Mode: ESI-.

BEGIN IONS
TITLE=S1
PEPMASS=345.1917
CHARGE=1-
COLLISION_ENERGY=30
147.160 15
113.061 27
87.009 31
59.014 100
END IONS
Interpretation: Ion formula C17H29O7-; adduct and structure open. Retention time: 2.1 min.
Annotated peaks: 113.061 C6H9O2- | 87.009 C3H3O3- | 59.014 C2H3O2-

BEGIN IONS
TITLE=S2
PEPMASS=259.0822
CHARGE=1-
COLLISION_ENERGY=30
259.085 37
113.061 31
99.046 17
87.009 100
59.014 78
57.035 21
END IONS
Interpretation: Ion formula C11H15O7-; adduct and structure open. Retention time: 2.1 min.
Annotated peaks: 259.085 C11H15O7- (precursor) | 113.061 C6H9O2- loss of C5H6O5 | 99.046 C5H7O2- loss of C6H8O5 | 87.009 C3H3O3- loss of C8H12O4 | 59.014 C2H3O2- | 57.035 C3H5O-

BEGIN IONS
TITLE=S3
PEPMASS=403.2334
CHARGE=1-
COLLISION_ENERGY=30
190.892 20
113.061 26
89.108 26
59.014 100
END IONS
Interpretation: Ion formula C20H35O8-; adduct and structure open. Retention time: 2.1 min.
Annotated peaks: 113.061 C6H9O2- | 59.014 C2H3O2-

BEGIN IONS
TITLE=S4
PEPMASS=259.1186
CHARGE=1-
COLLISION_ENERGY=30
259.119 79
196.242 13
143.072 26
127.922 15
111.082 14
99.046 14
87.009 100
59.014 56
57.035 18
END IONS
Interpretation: Ion formula C12H19O6-; adduct and structure open. Retention time: 2.1 min.
Annotated peaks: 259.119 C12H19O6- (precursor) | 143.072 C7H11O3- loss of C5H8O3 | 111.082 C7H11O- loss of C5H8O5 | 99.046 C5H7O2- loss of C7H12O4 | 87.009 C3H3O3- loss of C9H16O3 | 59.014 C2H3O2- | 57.035 C3H5O-

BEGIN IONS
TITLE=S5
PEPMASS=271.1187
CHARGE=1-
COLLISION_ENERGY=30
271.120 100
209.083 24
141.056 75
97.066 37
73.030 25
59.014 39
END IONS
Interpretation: Ion formula C13H19O6-; adduct and structure open. Retention time: 2.1 min.
Annotated peaks: 271.120 C13H19O6- (precursor) | 141.056 C7H9O3- loss of C6H10O3 | 97.066 C6H9O- loss of C7H10O5 | 73.030 C3H5O2- loss of C10H14O4 | 59.014 C2H3O2-

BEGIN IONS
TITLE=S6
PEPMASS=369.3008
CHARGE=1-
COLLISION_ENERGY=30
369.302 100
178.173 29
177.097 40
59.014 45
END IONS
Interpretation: Ion formula C22H41O4-; adduct and structure open. Retention time: 2.1 min.
Annotated peaks: 369.302 C22H41O4- (precursor) | 59.014 C2H3O2-

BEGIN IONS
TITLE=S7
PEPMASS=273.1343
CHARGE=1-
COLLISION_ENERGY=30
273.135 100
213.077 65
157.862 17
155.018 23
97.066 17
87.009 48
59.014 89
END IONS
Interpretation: Ion formula C13H21O6-; adduct and structure open. Retention time: 2.2 min.
Annotated peaks: 273.135 C13H21O6- (precursor) | 213.077 C10H13O5- loss of C3H8O | 97.066 C6H9O- loss of C7H12O5 | 87.009 C3H3O3- loss of C10H18O3 | 59.014 C2H3O2-

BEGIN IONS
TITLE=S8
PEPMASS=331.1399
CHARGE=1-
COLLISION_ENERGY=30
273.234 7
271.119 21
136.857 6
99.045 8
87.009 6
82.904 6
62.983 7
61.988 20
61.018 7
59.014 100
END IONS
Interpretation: Ion formula C15H23O8-; adduct and structure open. Retention time: 2.2 min.
Annotated peaks: 271.119 C13H19O6- loss of C2H4O2 | 99.045 C5H7O2- | 87.009 C3H3O3- | 59.014 C2H3O2-

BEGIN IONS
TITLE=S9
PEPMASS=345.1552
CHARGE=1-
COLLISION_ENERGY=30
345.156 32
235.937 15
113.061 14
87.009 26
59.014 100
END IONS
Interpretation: Ion formula C16H25O8-; adduct and structure open. Retention time: 2.2 min.
Annotated peaks: 345.156 C16H25O8- (precursor) | 113.061 C6H9O2- | 87.009 C3H3O3- | 59.014 C2H3O2-

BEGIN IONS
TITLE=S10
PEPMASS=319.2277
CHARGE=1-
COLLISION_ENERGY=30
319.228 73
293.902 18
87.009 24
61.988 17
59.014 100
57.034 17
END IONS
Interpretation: Ion formula C20H31O3-; adduct and structure open. Retention time: 2.2 min.
Annotated peaks: 319.228 C20H31O3- (precursor) | 87.009 C3H3O3- | 59.014 C2H3O2- | 57.034 C3H5O-

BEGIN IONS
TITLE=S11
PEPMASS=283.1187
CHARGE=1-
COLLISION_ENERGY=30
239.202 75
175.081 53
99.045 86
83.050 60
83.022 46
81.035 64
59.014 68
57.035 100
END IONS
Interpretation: Ion formula C14H19O6-; adduct and structure open. Retention time: 2.2 min.
Ranked candidates for C14H20O6 [M-H]-: Clonostachydiol, CC1CCC(O)C=CC(=O)OC(C)C(O)C=CC(=O)O1 0.18 | 10-epi-colletodiol, CC1CC=CC(=O)OC(C)CC(O)C(O)C=CC(=O)O1 0.04 | other 0.78
Annotated peaks: 99.045 C5H7O2- loss of C9H12O4 | 83.050 C5H7O- | 81.035 C5H5O- | 59.014 C2H3O2- | 57.035 C3H5O-

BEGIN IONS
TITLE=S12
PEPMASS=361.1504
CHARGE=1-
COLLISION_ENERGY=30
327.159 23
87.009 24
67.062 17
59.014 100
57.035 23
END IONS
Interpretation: Ion formula C16H25O9-; adduct and structure open. Retention time: 2.2 min.
Annotated peaks: 87.009 C3H3O3- | 59.014 C2H3O2- | 57.035 C3H5O-

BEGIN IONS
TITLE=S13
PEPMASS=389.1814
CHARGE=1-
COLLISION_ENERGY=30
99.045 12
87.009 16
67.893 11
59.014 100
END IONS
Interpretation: Ion formula C18H29O9-; adduct and structure open. Retention time: 2.2 min.
Annotated peaks: 99.045 C5H7O2- | 87.009 C3H3O3- | 59.014 C2H3O2-

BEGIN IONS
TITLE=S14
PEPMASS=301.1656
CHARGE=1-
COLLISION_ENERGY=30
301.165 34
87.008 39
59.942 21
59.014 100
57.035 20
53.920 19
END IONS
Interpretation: Ion formula C15H25O6-; adduct and structure open. Retention time: 2.2 min.
Annotated peaks: 301.165 C15H25O6- (precursor) | 87.008 C3H3O3- | 59.014 C2H3O2- | 57.035 C3H5O-

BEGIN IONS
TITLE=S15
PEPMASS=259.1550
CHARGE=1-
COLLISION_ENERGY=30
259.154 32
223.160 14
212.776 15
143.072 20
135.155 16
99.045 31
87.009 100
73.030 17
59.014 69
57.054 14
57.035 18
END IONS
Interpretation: Ion formula C13H23O5-; adduct and structure open. Retention time: 2.2 min.
Annotated peaks: 259.154 C13H23O5- (precursor) | 143.072 C7H11O3- loss of C6H12O2 | 99.045 C5H7O2- loss of C8H16O3 | 87.009 C3H3O3- loss of C10H20O2 | 73.030 C3H5O2- loss of C10H18O3 | 59.014 C2H3O2- | 57.035 C3H5O-

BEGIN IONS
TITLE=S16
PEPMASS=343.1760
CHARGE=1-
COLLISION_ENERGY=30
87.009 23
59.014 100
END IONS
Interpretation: Ion formula C17H27O7-; adduct and structure open. Retention time: 2.2 min.
Annotated peaks: 87.009 C3H3O3- | 59.014 C2H3O2-

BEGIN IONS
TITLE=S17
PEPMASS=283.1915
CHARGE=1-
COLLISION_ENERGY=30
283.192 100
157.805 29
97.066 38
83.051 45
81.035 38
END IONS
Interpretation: Ion formula C16H27O4-; adduct and structure open. Retention time: 2.2 min.
Annotated peaks: 283.192 C16H27O4- (precursor) | 97.066 C6H9O- loss of C10H18O3 | 83.051 C5H7O- | 81.035 C5H5O-

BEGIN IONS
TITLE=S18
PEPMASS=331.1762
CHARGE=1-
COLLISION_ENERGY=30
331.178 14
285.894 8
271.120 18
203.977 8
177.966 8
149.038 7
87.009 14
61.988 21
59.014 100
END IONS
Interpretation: Ion formula C16H27O7-; adduct and structure open. Retention time: 2.2 min.
Annotated peaks: 331.178 C16H27O7- (precursor) | 271.120 C13H19O6- loss of C3H8O | 87.009 C3H3O3- | 59.014 C2H3O2-

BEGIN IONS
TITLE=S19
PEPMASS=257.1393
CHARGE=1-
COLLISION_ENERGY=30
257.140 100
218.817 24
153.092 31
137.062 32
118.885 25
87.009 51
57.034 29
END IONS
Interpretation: Ion formula C13H21O5-; adduct and structure open. Retention time: 2.2 min.
Annotated peaks: 257.140 C13H21O5- (precursor) | 153.092 C9H13O2- loss of C4H8O3 | 137.062 C8H9O2- loss of C5H12O3 | 87.009 C3H3O3- loss of C10H18O2 | 57.034 C3H5O-

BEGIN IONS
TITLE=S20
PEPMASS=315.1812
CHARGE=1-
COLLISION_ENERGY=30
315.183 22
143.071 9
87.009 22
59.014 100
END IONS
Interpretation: Ion formula C16H27O6-; adduct and structure open. Retention time: 2.2 min.
Annotated peaks: 315.183 C16H27O6- (precursor) | 143.071 C7H11O3- loss of C9H16O3 | 87.009 C3H3O3- | 59.014 C2H3O2-

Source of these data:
Organism: Caenorhabditis elegans
Mass spectrometer: Thermo Orbitrap ID-X Tribrid
Study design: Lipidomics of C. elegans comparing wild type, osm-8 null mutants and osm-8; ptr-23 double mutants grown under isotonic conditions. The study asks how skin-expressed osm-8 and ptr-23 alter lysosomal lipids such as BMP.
Run details: time: day 1 adult; method: negative mode lipidomics, C18; genotype: wild type; material: whole worms (day 1 adults); medium: NGM plates with OP50, 51 mM NaCl
Project: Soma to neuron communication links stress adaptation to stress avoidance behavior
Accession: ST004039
